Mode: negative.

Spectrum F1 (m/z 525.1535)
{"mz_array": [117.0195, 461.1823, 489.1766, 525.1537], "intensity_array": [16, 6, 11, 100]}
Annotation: Peaks explained: 489.1766 C25H29O10-, 117.0195 C4H5O4-. The ion is C25H30ClO10-.

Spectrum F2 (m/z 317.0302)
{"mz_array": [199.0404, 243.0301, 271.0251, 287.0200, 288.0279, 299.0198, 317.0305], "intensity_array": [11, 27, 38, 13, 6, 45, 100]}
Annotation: Peaks explained: 243.0301 C13H7O5-, 199.0404 C12H7O3-. The ion is C15H9O8-.

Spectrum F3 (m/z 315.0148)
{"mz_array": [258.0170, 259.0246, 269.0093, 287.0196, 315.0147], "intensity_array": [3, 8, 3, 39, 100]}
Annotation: The ion is C15H7O8-.

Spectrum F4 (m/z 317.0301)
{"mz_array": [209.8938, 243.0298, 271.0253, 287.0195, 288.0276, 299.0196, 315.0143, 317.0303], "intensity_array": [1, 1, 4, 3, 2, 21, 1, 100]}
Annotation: The ion is C15H9O8-.

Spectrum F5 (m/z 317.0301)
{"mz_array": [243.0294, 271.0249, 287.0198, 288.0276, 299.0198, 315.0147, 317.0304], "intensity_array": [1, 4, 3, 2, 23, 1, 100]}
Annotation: The ion is C15H9O8-.

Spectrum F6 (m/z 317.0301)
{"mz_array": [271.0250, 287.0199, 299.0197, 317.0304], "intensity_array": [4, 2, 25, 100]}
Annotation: The ion is C15H9O8-.

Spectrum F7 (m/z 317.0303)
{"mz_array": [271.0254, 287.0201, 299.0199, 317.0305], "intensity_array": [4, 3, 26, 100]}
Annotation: The ion is C15H9O8-.

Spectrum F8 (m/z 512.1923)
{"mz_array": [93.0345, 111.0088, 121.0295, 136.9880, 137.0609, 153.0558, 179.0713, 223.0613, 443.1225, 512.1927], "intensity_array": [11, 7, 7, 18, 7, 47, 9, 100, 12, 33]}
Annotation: Ion formula probably C27H30NO9-.

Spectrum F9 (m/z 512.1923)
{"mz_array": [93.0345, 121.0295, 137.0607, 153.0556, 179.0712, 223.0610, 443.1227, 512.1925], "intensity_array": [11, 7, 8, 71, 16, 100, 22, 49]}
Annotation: Fragment formulas: 223.0610 C11H11O5-, 179.0712 C10H11O3-, 153.0556 C8H9O3-, 93.0345 C6H5O-. Ion formula probably C27H30NO9-.

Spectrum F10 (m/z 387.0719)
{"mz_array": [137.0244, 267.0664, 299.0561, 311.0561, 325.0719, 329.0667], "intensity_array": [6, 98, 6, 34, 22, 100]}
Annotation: Fragment formulas: 329.0667 C17H13O7-, 325.0719 C18H13O6-, 311.0561 C17H11O6-, 299.0561 C16H11O6-, 267.0664 C16H11O4-, 137.0244 C7H5O3-. C19H15O9-; most likely C19H16O9 as [M-H]-. No structure assigned.

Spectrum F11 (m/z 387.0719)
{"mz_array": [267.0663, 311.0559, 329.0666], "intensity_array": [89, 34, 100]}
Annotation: Assigned ions: 329.0666 C17H13O7-, 311.0559 C17H11O6-, 267.0663 C16H11O4-. C19H15O9-; most likely C19H16O9 as [M-H]-. No structure assigned.

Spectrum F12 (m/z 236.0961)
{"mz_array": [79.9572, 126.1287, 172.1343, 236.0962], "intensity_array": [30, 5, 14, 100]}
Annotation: Fragment formulas: 172.1343 C9H18NO2-, 126.1287 C8H16N-. C9H18NO4S-; most likely C9H19NO4S as [M-H]-. No structure assigned.
Structure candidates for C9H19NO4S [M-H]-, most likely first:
(dibutylamino)-oxomethanesulfonic acid, CCCCN(CCCC)C(=O)S(=O)(=O)O 11%
none of these 89%

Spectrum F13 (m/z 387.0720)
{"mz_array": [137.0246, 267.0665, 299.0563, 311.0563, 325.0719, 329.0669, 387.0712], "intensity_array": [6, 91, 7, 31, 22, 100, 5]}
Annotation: Fragment formulas: 329.0669 C17H13O7-, 325.0719 C18H13O6-, 311.0563 C17H11O6-, 299.0563 C16H11O6-, 267.0665 C16H11O4-, 137.0246 C7H5O3-. C19H15O9-; most likely C19H16O9 as [M-H]-. No structure assigned.

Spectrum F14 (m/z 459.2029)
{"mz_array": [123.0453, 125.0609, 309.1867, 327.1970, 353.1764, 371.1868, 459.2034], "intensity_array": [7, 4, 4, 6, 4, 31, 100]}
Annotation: Fragments: 371.1868 C22H27O5-, 327.1970 C21H27O3-, 123.0453 C7H7O2-. The ion is C25H31O8-.

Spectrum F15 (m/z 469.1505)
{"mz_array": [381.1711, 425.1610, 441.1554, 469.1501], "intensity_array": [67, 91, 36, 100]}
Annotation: Fragments: 425.1610 C24H25O7-, 381.1711 C23H25O5-. The ion is C25H25O9-.
Structure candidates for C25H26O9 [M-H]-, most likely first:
Chrysogenolide A, CC1OC(=O)C23C4C5OC(=O)C4(C)CC4C6(CO6)C6=CC(=O)OC(C)(C)C6=CC(OC12O5)C43C 12%
none of these 88%

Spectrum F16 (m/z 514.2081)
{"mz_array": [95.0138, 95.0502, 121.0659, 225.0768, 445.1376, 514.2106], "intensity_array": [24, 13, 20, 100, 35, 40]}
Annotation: Fragment formulas: 225.0768 C11H13O5-, 95.0138 C5H3O2-. Ion formula probably C27H32NO9-.

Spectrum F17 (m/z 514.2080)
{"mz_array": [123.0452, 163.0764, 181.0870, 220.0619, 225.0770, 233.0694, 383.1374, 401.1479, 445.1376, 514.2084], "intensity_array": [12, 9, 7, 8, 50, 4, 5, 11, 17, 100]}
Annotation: Fragment formulas: 225.0770 C11H13O5-, 220.0619 C11H10NO4-, 181.0870 C10H13O3-, 163.0764 C10H11O2-, 123.0452 C7H7O2-. Best formula C27H33NO9 as [M-H]-; not identified further.

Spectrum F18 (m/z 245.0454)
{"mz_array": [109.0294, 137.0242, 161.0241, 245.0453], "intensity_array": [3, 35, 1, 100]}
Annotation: Assigned ions: 161.0241 C9H5O3-, 137.0242 C7H5O3-, 109.0294 C6H5O2-. C13H9O5-; most likely C13H10O5 as [M-H]-. No structure assigned.

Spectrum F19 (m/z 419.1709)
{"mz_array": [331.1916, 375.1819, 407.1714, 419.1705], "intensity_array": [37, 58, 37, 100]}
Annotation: Fragment formulas: 375.1819 C21H27O6-, 331.1916 C20H27O4-. C22H27O8-; most likely C22H28O8 as [M-H]-. No structure assigned.

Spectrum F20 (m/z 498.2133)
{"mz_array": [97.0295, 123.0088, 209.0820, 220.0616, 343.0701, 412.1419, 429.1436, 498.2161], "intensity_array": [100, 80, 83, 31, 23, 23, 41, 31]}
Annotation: Main product ions: 220.0616 C11H10NO4-, 209.0820 C11H13O4-, 97.0295 C5H5O2-. Ion formula probably C27H32NO8-.
